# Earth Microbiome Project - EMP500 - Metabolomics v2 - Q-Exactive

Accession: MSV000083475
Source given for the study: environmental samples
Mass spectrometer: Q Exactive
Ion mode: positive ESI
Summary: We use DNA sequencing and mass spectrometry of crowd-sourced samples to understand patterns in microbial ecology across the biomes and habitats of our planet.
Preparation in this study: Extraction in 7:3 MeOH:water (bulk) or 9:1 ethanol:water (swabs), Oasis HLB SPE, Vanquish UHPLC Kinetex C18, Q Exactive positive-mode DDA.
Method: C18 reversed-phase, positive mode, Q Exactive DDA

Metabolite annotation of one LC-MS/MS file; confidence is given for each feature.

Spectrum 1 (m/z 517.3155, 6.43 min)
81.070 = 8 <C6H9+> | 137.060 = 100 <C8H9O2+> | 149.060 = 14 <C9H9O2+> | 191.107 = 34 <C12H15O2+> | 193.122 = 17 <C12H17O2+> | 227.107 = 5 <C15H15O2+> | 257.117 = 7 <C16H17O3+> | 367.246 = 6 | 425.269 = 36 <C27H37O4+ (C3H8O3 lost)> | 517.315 = 10 <precursor>.
Result: Ion formula C30H45O7+; adduct and structure open.

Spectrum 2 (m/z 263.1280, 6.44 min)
67.055 = 58 <C5H7+> | 81.070 = 96 <C6H9+> | 95.086 = 100 <C7H11+> | 109.101 = 69 <C8H13+> | 121.101 = 29 | 123.117 = 32 <C9H15+> | 189.091 = 26 <C12H13O2+ (C3H6O2 lost)> | 217.123 = 27 <C14H17O2+ (CH2O2 lost)> | 245.226 = 63 | 263.128 = 26 <precursor>.
Result: Ion formula C15H19O4+; adduct and structure open.

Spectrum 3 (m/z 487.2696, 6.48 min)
67.054 = 5 <C5H7+> | 95.085 = 7 <C7H11+> | 163.039 = 14 <C9H7O3+> | 173.132 = 8 <C13H17+> | 217.086 = 100 <C13H13O3+> | 219.102 = 6 <C13H15O3+> | 285.149 = 17 <C18H21O3+> | 451.248 = 29 <C28H35O5+ (2 H2O lost)> | 469.259 = 39 <C28H37O6+ (H2O lost)> | 469.323 = 5.
Result: Best ion formula, uncertain: C28H39O7+.
